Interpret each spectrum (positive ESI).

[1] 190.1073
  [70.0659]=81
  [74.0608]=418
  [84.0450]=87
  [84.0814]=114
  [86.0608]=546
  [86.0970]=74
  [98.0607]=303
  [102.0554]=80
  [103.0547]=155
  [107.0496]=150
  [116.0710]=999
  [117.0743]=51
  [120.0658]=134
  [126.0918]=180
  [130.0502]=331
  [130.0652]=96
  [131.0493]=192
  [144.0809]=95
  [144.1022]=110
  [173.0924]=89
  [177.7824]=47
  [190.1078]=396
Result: Ion formula C8H16NO4+; adduct and structure open. Likely class: Carboxylic acids and derivatives. Confidence 1.00. Elutes at 5.0 min. Collision energy 35.
Peak assignments: 70.0659 C4H8N+; 74.0608 C3H8NO+; 84.0450 C4H6NO+; 84.0814 C5H10N+; 86.0608 C4H8NO+; 86.0970 C5H12N+; 98.0607 C5H8NO+ (loss of C3H8O3); 102.0554 C4H8NO2+ (loss of C4H8O2); 107.0496 C7H7O+ (loss of CH9NO3); 116.0710 C5H10NO2+ (loss of C3H6O2); 120.0658 C4H10NO3+ (loss of C4H6O); 126.0918 C7H12NO+ (loss of CH2O2 + H2O); 130.0502 C5H8NO3+ (loss of C3H8O); 144.1022 C7H14NO2+ (loss of CH2O2); 190.1078 precursor

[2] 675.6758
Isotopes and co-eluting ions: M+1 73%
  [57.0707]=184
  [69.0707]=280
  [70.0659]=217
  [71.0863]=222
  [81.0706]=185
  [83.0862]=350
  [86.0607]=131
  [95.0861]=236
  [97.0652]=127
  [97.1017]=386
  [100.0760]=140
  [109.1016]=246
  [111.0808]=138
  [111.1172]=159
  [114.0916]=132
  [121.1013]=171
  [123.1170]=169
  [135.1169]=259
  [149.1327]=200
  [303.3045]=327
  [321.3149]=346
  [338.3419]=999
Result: Ion formula C44H87N2O2+; adduct and structure open. Likely class: Fatty Acyls. Confidence 0.99. Elutes at 5.1 min. Collision energy 35.
Peak assignments: 57.0707 C4H9+; 69.0707 C5H9+; 70.0659 C4H8N+; 71.0863 C5H11+; 81.0706 C6H9+; 83.0862 C6H11+; 86.0607 C4H8NO+; 95.0861 C7H11+; 97.0652 C6H9O+; 97.1017 C7H13+; 100.0760 C5H10NO+; 109.1016 C8H13+; 111.0808 C7H11O+; 111.1172 C8H15+; 114.0916 C6H12NO+; 121.1013 C9H13+; 123.1170 C9H15+; 135.1169 C10H15+; 149.1327 C11H17+; 338.3419 C22H44NO+

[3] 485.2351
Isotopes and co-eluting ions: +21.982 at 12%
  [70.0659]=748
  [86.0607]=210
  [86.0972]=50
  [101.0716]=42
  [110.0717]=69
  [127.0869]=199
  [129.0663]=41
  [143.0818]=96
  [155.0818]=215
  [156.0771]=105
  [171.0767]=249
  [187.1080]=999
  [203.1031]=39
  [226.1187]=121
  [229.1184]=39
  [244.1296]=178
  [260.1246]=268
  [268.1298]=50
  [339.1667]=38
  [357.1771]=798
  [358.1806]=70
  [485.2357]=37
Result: C20H33N6O8+; most likely C20H32N6O8 as [M+H]+. No structure assigned. Likely class: Polypeptides. Confidence 0.95. Elutes at 5.1 min. Collision energy 35.
Peak assignments: 70.0659 C4H8N+; 86.0607 C4H8NO+; 86.0972 C5H12N+; 101.0716 C4H9N2O+; 110.0717 C5H8N3+; 127.0869 C6H11N2O+; 129.0663 C5H9N2O2+; 143.0818 C6H11N2O2+; 155.0818 C7H11N2O2+; 156.0771 C6H10N3O2+; 171.0767 C7H11N2O3+; 187.1080 C8H15N2O3+; 226.1187 C10H16N3O3+; 244.1296 C10H18N3O4+; 260.1246 C10H18N3O5+; 268.1298 C12H18N3O4+; 357.1771 C15H25N4O6+; 485.2357 precursor

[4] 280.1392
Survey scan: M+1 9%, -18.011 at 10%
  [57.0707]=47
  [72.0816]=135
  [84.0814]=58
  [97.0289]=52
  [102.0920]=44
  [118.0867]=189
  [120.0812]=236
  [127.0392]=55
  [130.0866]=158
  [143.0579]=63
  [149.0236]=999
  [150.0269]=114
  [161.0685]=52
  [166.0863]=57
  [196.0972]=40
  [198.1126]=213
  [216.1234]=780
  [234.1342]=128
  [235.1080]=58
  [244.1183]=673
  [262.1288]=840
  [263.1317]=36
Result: C11H22NO7+; most likely C11H21NO7 as [M+H]+. No structure assigned. Likely class: Carboxylic acids and derivatives. Confidence 1.00. Elutes at 5.1 min. Collision energy 35.
Peak assignments: 57.0707 C4H9+; 72.0816 C4H10N+; 84.0814 C5H10N+; 97.0289 C5H5O2+; 102.0920 C5H12NO+; 118.0867 C5H12NO2+; 120.0812 C8H10N+; 127.0392 C6H7O3+; 130.0866 C6H12NO2+; 149.0236 C8H5O3+; 166.0863 C9H12NO2+; 196.0972 C10H14NO3+ (loss of CH8O4); 198.1126 C10H16NO3+ (loss of CH6O4); 216.1234 C10H18NO4+ (loss of CH2O2 + H2O); 234.1342 C10H20NO5+ (loss of CH2O2); 244.1183 C11H18NO5+ (loss of 2 H2O); 262.1288 C11H20NO6+ (loss of H2O)

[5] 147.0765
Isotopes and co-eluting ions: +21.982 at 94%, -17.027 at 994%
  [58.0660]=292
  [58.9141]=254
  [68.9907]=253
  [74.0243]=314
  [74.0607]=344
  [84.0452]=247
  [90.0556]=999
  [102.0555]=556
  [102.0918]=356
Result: Ion formula C5H11N2O3+; adduct and structure open. Likely class: Carboxylic acids and derivatives. Possibly formed in the source. Confidence 1.00. Elutes at 5.1 min. Collision energy 35.
Peak assignments: 58.0660 C3H8N+ (loss of C2H3NO3); 74.0243 C2H4NO2+ (loss of C3H7NO); 74.0607 C3H8NO+ (loss of C2H3NO2); 84.0452 C4H6NO+ (loss of CH5NO2); 90.0556 C3H8NO2+ (loss of C2H3NO); 102.0555 C4H8NO2+ (loss of CH3NO)

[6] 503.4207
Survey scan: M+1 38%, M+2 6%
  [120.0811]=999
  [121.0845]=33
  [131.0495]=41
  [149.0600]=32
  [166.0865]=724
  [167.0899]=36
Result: C31H55N2O3+; most likely C31H51NO3 as [M+NH4]+. No structure assigned. Likely class: Carboxylic acids and derivatives. Confidence 0.93. Elutes at 5.1 min. Collision energy 35.
Peak assignments: 120.0811 C8H10N+; 131.0495 C9H7O+; 166.0865 C9H12NO2+

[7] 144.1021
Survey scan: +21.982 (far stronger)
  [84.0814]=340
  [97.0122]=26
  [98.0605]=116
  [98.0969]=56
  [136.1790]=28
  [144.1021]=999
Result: Ion formula C7H14NO2+; adduct and structure open. Confidence 1.00. Elutes at 5.1 min. Collision energy 35.
Peak assignments: 84.0814 C5H10N+ (loss of C2H4O2); 98.0605 C5H8NO+ (loss of C2H6O); 98.0969 C6H12N+ (loss of CH2O2); 144.1021 precursor

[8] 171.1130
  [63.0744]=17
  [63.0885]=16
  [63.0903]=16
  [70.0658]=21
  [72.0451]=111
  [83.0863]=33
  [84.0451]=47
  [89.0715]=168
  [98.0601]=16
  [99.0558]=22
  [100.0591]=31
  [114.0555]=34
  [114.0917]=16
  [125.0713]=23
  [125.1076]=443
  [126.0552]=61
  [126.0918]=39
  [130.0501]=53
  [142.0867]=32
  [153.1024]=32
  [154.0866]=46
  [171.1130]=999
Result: Ion formula C8H15N2O2+; adduct and structure open. Confidence 0.99. Elutes at 5.1 min. Collision energy 35.
Peak assignments: 70.0658 C4H8N+; 72.0451 C3H6NO+ (loss of C5H9NO); 83.0863 C6H11+ (loss of C2H4N2O2); 84.0451 C4H6NO+ (loss of C4H9NO); 89.0715 C3H9N2O+ (loss of C5H6O); 99.0558 C4H7N2O+ (loss of C4H8O); 114.0555 C5H8NO2+ (loss of C3H7N); 125.0713 C6H9N2O+ (loss of C2H6O); 125.1076 C7H13N2+ (loss of CH2O2); 126.0552 C6H8NO2+ (loss of C2H7N); 126.0918 C7H12NO+ (loss of CH3NO); 142.0867 C7H12NO2+ (loss of CH3N); 153.1024 C8H13N2O+ (loss of H2O); 154.0866 C8H12NO2+ (loss of NH3); 171.1130 precursor

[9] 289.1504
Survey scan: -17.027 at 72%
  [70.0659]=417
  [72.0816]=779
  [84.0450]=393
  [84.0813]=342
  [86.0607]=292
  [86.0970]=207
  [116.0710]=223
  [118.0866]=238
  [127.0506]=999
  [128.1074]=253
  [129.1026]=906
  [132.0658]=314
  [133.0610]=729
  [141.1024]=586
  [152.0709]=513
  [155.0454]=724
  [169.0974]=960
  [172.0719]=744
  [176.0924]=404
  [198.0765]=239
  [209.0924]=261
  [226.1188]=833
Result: C11H21N4O5+; most likely C11H20N4O5 as [M+H]+. No structure assigned. Confidence 0.96. Elutes at 5.1 min. Collision energy 35.
Chance of each structure for C11H20N4O5 [M+H]+: Gly-Asn-Val, CC(C)C(NC(=O)C(CC(N)=O)NC(=O)CN)C(=O)O 0.49; other 0.51
Peak assignments: 70.0659 C4H8N+; 72.0816 C4H10N+; 84.0450 C4H6NO+; 84.0813 C5H10N+; 86.0607 C4H8NO+; 86.0970 C5H12N+; 116.0710 C5H10NO2+; 118.0866 C5H12NO2+; 127.0506 C5H7N2O2+; 128.1074 C7H14NO+; 129.1026 C6H13N2O+; 132.0658 C5H10NO3+; 133.0610 C4H9N2O3+; 141.1024 C7H13N2O+; 152.0709 C8H10NO2+; 155.0454 C6H7N2O3+; 169.0974 C8H13N2O2+; 172.0719 C6H10N3O3+; 176.0924 C7H14NO4+; 198.0765 C9H12NO4+ (loss of C2H9N3O); 209.0924 C10H13N2O3+ (loss of CH8N2O2); 226.1188 C10H16N3O3+ (loss of CH5NO2)

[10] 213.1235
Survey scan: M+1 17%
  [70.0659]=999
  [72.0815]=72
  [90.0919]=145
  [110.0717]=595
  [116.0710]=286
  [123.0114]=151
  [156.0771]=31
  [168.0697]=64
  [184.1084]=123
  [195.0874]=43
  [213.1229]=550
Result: C10H17N2O3+; most likely C10H16N2O3 as [M+H]+. No structure assigned. Likely class: Carboxylic acids and derivatives. Confidence 0.98. Elutes at 5.1 min. Collision energy 35.
Chance of each structure for C10H16N2O3 [M+H]+: Pro-Pro, O=C(O)C1CCCN1C(=O)C1CCCN1 0.44; other 0.56
Peak assignments: 70.0659 C4H8N+; 72.0815 C4H10N+; 90.0919 C4H12NO+; 116.0710 C5H10NO2+ (loss of C5H7NO); 213.1229 precursor

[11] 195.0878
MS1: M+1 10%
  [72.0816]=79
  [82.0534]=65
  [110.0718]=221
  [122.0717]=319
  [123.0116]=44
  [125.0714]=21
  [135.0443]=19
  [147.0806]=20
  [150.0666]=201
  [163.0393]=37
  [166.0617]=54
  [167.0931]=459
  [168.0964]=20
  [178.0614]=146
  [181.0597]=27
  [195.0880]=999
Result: Ion formula C8H11N4O2+; adduct and structure open. Likely class: Carboxylic acids and derivatives. Confidence 1.00. Elutes at 5.1 min. Collision energy 35.
Peak assignments: 110.0718 C5H8N3+ (loss of C3H3NO2); 122.0717 C6H8N3+ (loss of C2H3NO2); 125.0714 C6H9N2O+ (loss of C2H2N2O); 150.0666 C7H8N3O+ (loss of CH3NO); 166.0617 C7H8N3O2+ (loss of CH3N); 167.0931 C7H11N4O+ (loss of CO); 178.0614 C8H8N3O2+ (loss of NH3); 195.0880 precursor

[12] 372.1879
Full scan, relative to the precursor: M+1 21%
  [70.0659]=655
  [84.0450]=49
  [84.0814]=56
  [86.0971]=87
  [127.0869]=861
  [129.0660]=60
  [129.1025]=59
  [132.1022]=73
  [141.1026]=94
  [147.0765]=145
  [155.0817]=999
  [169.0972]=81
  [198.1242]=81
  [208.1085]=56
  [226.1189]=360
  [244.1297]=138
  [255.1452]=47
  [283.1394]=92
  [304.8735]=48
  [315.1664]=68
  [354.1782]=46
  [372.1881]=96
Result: C15H26N5O6+; most likely C15H25N5O6 as [M+H]+. No structure assigned. Likely class: Polypeptides. Confidence 0.99. Elutes at 5.1 min. Collision energy 35.
Chance of each structure for C15H25N5O6 [M+H]+: CC(NC(=O)CNC(=O)C(C)NC(=O)C1CCCN1C(=O)CN)C(=O)O 0.47; other 0.53
Peak assignments: 70.0659 C4H8N+; 84.0450 C4H6NO+; 84.0814 C5H10N+; 86.0971 C5H12N+; 127.0869 C6H11N2O+; 129.0660 C5H9N2O2+; 129.1025 C6H13N2O+; 132.1022 C6H14NO2+; 141.1026 C7H13N2O+; 147.0765 C5H11N2O3+; 155.0817 C7H11N2O2+; 169.0972 C8H13N2O2+; 198.1242 C9H16N3O2+; 208.1085 C10H14N3O2+; 226.1189 C10H16N3O3+; 244.1297 C10H18N3O4+; 255.1452 C11H19N4O3+; 354.1782 C15H24N5O5+ (loss of H2O); 372.1881 precursor

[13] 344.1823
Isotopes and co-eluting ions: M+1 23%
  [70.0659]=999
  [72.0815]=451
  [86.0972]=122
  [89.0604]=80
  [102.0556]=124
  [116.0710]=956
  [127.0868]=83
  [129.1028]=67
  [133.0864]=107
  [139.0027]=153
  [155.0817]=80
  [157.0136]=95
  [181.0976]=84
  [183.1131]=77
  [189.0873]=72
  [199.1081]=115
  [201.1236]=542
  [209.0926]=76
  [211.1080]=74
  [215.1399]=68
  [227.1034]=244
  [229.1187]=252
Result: C15H26N3O6+; most likely C15H25N3O6 as [M+H]+. No structure assigned. Likely class: Carboxylic acids and derivatives. Confidence 0.99. Elutes at 5.1 min. Collision energy 35.
Chance of each structure for C15H25N3O6 [M+H]+: CC(C)C(NC(=O)C(N)C(C)C(=O)O)C(=O)N1CCCC1C(=O)O (in silico) 0.07; Glu-Val-Pro, CC(C)C(NC(=O)C(N)CCC(=O)O)C(=O)N1CCCC1C(=O)O 0.03; other 0.90
Peak assignments: 70.0659 C4H8N+; 72.0815 C4H10N+; 86.0972 C5H12N+; 89.0604 C4H9O2+; 102.0556 C4H8NO2+; 116.0710 C5H10NO2+; 127.0868 C6H11N2O+; 129.1028 C6H13N2O+; 133.0864 C6H13O3+; 155.0817 C7H11N2O2+; 157.0136 C6H5O5+; 181.0976 C9H13N2O2+; 183.1131 C9H15N2O2+; 189.0873 C7H13N2O4+; 199.1081 C9H15N2O3+; 201.1236 C9H17N2O3+; 209.0926 C10H13N2O3+; 211.1080 C10H15N2O3+; 215.1399 C10H19N2O3+; 227.1034 C10H15N2O4+; 229.1187 C10H17N2O4+

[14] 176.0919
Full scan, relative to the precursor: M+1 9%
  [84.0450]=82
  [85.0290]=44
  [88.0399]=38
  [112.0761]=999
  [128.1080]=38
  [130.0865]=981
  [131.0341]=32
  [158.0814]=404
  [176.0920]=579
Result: [M+H]+ of C7H13NO4; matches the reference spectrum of CCNC(CCC(=O)O)C(=O)O. Possibly an in-source product of scan 9. Elutes at 5.1 min. Collision energy 35.
Peak assignments: 84.0450 C4H6NO+ (loss of C3H8O3); 85.0290 C4H5O2+ (loss of C3H9NO2); 112.0761 C6H10NO+ (loss of CH2O2 + H2O); 130.0865 C6H12NO2+ (loss of CH2O2); 131.0341 C5H7O4+ (loss of C2H7N); 158.0814 C7H12NO3+ (loss of H2O); 176.0920 precursor

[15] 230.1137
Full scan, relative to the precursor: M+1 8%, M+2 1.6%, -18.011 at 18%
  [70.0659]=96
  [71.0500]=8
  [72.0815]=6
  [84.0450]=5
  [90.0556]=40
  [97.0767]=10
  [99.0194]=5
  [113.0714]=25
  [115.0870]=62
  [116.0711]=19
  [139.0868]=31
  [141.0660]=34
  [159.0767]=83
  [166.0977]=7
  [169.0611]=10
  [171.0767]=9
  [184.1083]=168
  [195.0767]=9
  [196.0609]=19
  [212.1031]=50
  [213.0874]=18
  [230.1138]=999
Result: Ion formula C9H16N3O4+; adduct and structure open. Confidence 0.99. Elutes at 5.1 min. Collision energy 35.
Peak assignments: 70.0659 C4H8N+; 71.0500 C4H7O+; 90.0556 C3H8NO2+; 97.0767 C5H9N2+; 113.0714 C5H9N2O+; 115.0870 C5H11N2O+; 116.0711 C5H10NO2+; 139.0868 C7H11N2O+ (loss of C2H5NO3); 141.0660 C6H9N2O2+ (loss of C3H7NO2); 159.0767 C6H11N2O3+ (loss of C3H5NO); 166.0977 C8H12N3O+ (loss of CH2O2 + H2O); 169.0611 C7H9N2O3+ (loss of C2H7NO); 171.0767 C7H11N2O3+ (loss of C2H5NO); 184.1083 C8H14N3O2+ (loss of CH2O2); 195.0767 C9H11N2O3+ (loss of H2O + NH3); 212.1031 C9H14N3O3+ (loss of H2O); 213.0874 C9H13N2O4+ (loss of NH3); 230.1138 precursor

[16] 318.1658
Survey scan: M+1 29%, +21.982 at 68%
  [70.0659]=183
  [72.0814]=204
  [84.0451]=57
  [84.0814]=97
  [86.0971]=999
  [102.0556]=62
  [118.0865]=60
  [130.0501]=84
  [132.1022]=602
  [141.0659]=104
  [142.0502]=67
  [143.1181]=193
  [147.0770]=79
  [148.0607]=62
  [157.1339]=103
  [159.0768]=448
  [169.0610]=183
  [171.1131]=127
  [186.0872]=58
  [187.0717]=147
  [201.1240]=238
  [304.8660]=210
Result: C13H24N3O6+; most likely C13H23N3O6 as [M+H]+. No structure assigned. Confidence 0.98. Elutes at 5.1 min. Collision energy 35.
Peak assignments: 70.0659 C4H8N+; 72.0814 C4H10N+; 84.0451 C4H6NO+; 84.0814 C5H10N+; 86.0971 C5H12N+; 102.0556 C4H8NO2+; 118.0865 C5H12NO2+; 130.0501 C5H8NO3+; 132.1022 C6H14NO2+; 141.0659 C6H9N2O2+; 142.0502 C6H8NO3+; 143.1181 C7H15N2O+; 147.0770 C5H11N2O3+; 148.0607 C5H10NO4+; 157.1339 C8H17N2O+; 159.0768 C6H11N2O3+; 169.0610 C7H9N2O3+; 171.1131 C8H15N2O2+; 186.0872 C7H12N3O3+; 187.0717 C7H11N2O4+; 201.1240 C9H17N2O3+

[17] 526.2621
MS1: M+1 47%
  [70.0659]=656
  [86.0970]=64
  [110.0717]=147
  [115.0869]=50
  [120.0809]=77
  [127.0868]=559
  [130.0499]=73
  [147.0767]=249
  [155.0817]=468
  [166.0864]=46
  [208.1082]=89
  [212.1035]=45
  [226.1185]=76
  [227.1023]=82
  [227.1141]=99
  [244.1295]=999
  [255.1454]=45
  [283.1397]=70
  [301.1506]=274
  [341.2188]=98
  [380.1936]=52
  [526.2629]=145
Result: C22H36N7O8+; most likely C22H35N7O8 as [M+H]+. No structure assigned. Likely class: Polypeptides. Confidence 0.99. Elutes at 5.1 min. Collision energy 35.
Peak assignments: 70.0659 C4H8N+; 86.0970 C5H12N+; 110.0717 C5H8N3+; 115.0869 C5H11N2O+; 120.0809 C8H10N+; 127.0868 C6H11N2O+; 130.0499 C5H8NO3+; 147.0767 C5H11N2O3+; 155.0817 C7H11N2O2+; 166.0864 C9H12NO2+; 208.1082 C10H14N3O2+; 212.1035 C9H14N3O3+; 244.1295 C10H18N3O4+; 283.1397 C11H23O8+; 301.1506 C10H19N7O4+•; 380.1936 C17H26N5O5+; 526.2629 precursor

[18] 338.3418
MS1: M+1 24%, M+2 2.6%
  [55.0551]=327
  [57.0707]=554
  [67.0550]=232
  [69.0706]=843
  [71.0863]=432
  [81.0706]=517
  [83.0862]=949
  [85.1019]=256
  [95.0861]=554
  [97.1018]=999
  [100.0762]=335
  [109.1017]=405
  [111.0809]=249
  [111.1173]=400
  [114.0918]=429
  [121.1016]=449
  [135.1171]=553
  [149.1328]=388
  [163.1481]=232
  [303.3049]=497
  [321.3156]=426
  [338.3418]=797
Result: Ion formula C22H44NO+; adduct and structure open. Likely class: Fatty Acyls. Confidence 1.00. Elutes at 5.1 min. Collision energy 35.
Peak assignments: 55.0551 C4H7+; 57.0707 C4H9+; 67.0550 C5H7+; 69.0706 C5H9+; 71.0863 C5H11+; 81.0706 C6H9+; 83.0862 C6H11+; 85.1019 C6H13+; 95.0861 C7H11+; 97.1018 C7H13+; 100.0762 C5H10NO+; 109.1017 C8H13+; 111.0809 C7H11O+; 111.1173 C8H15+; 114.0918 C6H12NO+; 121.1016 C9H13+; 135.1171 C10H15+; 149.1328 C11H17+; 163.1481 C12H19+; 303.3049 C22H39+ (loss of H2O + NH3); 321.3156 C22H41O+ (loss of NH3); 338.3418 precursor

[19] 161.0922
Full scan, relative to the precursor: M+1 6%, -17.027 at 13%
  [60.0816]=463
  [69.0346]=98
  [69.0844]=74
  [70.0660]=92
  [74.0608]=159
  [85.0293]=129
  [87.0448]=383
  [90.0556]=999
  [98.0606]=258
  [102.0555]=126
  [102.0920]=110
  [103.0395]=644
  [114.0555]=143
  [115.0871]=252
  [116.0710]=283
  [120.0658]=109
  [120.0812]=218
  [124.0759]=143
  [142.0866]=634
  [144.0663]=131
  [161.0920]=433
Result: C6H13N2O3+; most likely C6H12N2O3 as [M+H]+. No structure assigned. Likely class: Carboxylic acids and derivatives. Confidence 0.96. Elutes at 5.2 min. Collision energy 35.
Chance of each structure for C6H12N2O3 [M+H]+: beta-Ala-Ala, CC(NC(=O)CCN)C(=O)O 0.06; alanyl-L-alanine, CC(N)C(=O)NC(C)C(=O)O 0.05; other 0.89
Peak assignments: 60.0816 C3H10N+; 69.0346 C4H5O+ (loss of C2H8N2O2); 70.0660 C4H8N+ (loss of C2H5NO3); 74.0608 C3H8NO+ (loss of C3H5NO2); 85.0293 C4H5O2+ (loss of C2H8N2O); 87.0448 C4H7O2+ (loss of C2H6N2O); 90.0556 C3H8NO2+ (loss of C3H5NO); 98.0606 C5H8NO+ (loss of CH5NO2); 102.0555 C4H8NO2+ (loss of C2H5NO); 102.0920 C5H12NO+ (loss of CHNO2); 103.0395 C4H7O3+ (loss of C2H6N2); 114.0555 C5H8NO2+ (loss of CH5NO); 115.0871 C5H11N2O+ (loss of CH2O2); 116.0710 C5H10NO2+ (loss of CH3NO); 120.0658 C4H10NO3+ (loss of C2H3N); 144.0663 C6H10NO3+ (loss of NH3); 161.0920 precursor

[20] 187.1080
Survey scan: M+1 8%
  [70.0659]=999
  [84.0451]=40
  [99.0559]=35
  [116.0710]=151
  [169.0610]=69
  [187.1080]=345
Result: Ion formula C8H15N2O3+; adduct and structure open. Likely class: Carboxylic acids and derivatives. Possibly formed in the source. Confidence 1.00. Elutes at 5.2 min. Collision energy 35.
Peak assignments: 70.0659 C4H8N+; 84.0451 C4H6NO+; 116.0710 C5H10NO2+ (loss of C3H5NO); 187.1080 precursor

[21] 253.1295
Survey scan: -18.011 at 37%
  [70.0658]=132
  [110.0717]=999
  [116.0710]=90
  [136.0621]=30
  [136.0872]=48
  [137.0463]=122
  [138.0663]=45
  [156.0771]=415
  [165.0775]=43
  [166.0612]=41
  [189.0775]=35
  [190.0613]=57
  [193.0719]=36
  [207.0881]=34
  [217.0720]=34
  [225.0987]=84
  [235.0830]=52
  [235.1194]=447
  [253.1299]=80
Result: C11H17N4O3+; most likely C11H16N4O3 as [M+H]+. No structure assigned. Likely class: Carboxylic acids and derivatives. Confidence 0.99. Elutes at 5.2 min. Collision energy 35.
Chance of each structure for C11H16N4O3 [M+H]+: Pro-His, O=C(O)C(Cc1cnc[nH]1)NC(=O)C1CCCN1 0.38; other 0.62
Peak assignments: 70.0658 C4H8N+; 110.0717 C5H8N3+; 116.0710 C5H10NO2+; 136.0872 C7H10N3+; 137.0463 C5H5N4O+; 138.0663 C6H8N3O+; 156.0771 C6H10N3O2+ (loss of C5H7NO); 165.0775 C7H9N4O+ (loss of C4H8O2); 166.0612 C7H8N3O2+ (loss of C4H9NO); 190.0613 C9H8N3O2+ (loss of C2H9NO); 225.0987 C9H13N4O3+ (loss of C2H4); 235.1194 C11H15N4O2+ (loss of H2O); 253.1299 precursor

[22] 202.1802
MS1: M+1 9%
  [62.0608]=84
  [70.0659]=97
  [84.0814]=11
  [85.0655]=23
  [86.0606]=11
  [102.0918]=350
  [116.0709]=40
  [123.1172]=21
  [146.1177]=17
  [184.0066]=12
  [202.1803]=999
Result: [M+H]+ of C11H23NO2. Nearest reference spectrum 4-Hydroxy-1-(2-hydroxyethyl)-2,2,6,6-tetramethylpiperidine, CC1(C)CC(O)CC(C)(C)N1CCO; the fit is partial, so an isomer is as likely. Elutes at 5.2 min. Collision energy 35.
Peak assignments: 62.0608 C2H8NO+; 84.0814 C5H10N+; 85.0655 C5H9O+; 102.0918 C5H12NO+; 123.1172 C9H15+ (loss of C2H9NO2); 146.1177 C7H16NO2+ (loss of C4H8); 202.1803 precursor

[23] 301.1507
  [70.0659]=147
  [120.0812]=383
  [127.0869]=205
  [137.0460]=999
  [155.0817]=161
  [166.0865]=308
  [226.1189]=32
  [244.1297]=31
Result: C12H21N4O5+; most likely C12H20N4O5 as [M+H]+. No structure assigned. Likely class: Polypeptides. Confidence 0.98. Elutes at 5.2 min. Collision energy 35.
Chance of each structure for C12H20N4O5 [M+H]+: CC(NC(=O)C1CCCN1C(=O)CN)C(=O)NCC(=O)O (in silico) 0.15; other 0.85
Peak assignments: 70.0659 C4H8N+; 120.0812 C8H10N+; 127.0869 C6H11N2O+; 137.0460 C5H5N4O+; 155.0817 C7H11N2O2+; 166.0865 C9H12NO2+

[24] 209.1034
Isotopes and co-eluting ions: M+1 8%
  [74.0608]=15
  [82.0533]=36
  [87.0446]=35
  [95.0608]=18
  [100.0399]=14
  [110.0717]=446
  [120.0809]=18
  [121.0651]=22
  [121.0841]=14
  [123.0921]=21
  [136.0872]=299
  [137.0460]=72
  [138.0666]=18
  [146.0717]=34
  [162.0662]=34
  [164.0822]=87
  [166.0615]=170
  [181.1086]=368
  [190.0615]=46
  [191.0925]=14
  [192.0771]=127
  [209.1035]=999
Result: Ion formula C9H13N4O2+; adduct and structure open. Likely class: Carboxylic acids and derivatives. Confidence 1.00. Elutes at 5.2 min. Collision energy 35.
Peak assignments: 87.0446 C4H7O2+; 95.0608 C5H7N2+; 110.0717 C5H8N3+ (loss of C4H5NO2); 123.0921 C7H11N2+ (loss of C2H2N2O2); 136.0872 C7H10N3+ (loss of C2H3NO2); 137.0460 C5H5N4O+ (loss of C4H8O); 138.0666 C6H8N3O+ (loss of C3H5NO); 146.0717 C8H8N3+ (loss of CH5NO2); 162.0662 C8H8N3O+ (loss of CH5NO); 164.0822 C8H10N3O+ (loss of CH3NO); 166.0615 C7H8N3O2+ (loss of C2H5N); 181.1086 C8H13N4O+ (loss of CO); 192.0771 C9H10N3O2+ (loss of NH3); 209.1035 precursor

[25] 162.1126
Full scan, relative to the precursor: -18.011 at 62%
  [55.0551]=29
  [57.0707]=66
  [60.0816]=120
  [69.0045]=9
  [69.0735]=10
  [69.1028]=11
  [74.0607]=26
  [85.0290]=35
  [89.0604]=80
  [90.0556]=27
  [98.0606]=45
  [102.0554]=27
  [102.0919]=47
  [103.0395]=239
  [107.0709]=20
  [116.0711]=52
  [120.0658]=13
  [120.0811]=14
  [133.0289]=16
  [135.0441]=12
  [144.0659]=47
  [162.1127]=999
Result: Ion formula C7H16NO3+; adduct and structure open. Likely class: Organonitrogen compounds. Confidence 1.00. Elutes at 5.2 min. Collision energy 35.
Peak assignments: 55.0551 C4H7+; 57.0707 C4H9+; 60.0816 C3H10N+; 74.0607 C3H8NO+ (loss of C4H8O2); 85.0290 C4H5O2+ (loss of C3H11NO); 89.0604 C4H9O2+ (loss of C3H7NO); 90.0556 C3H8NO2+ (loss of C4H8O); 98.0606 C5H8NO+ (loss of C2H8O2); 102.0554 C4H8NO2+ (loss of C3H8O); 102.0919 C5H12NO+ (loss of C2H4O2); 103.0395 C4H7O3+ (loss of C3H9N); 107.0709 C4H11O3+ (loss of C3H5N); 116.0711 C5H10NO2+ (loss of C2H6O); 120.0658 C4H10NO3+ (loss of C3H6); 162.1127 precursor

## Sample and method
Sample origin: Bacteroides fragilis
Mass spectrometer: Thermo Q-Exactive HF
Preparation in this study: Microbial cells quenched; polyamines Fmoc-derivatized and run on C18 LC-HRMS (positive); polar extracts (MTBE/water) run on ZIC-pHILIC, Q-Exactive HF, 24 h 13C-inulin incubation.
Time: 24 h
Strain: ATCC 25285
Method: HILIC-HRMS
Treatment: 13C-labelled inulin tracer
Material: microbial cells
Dataset: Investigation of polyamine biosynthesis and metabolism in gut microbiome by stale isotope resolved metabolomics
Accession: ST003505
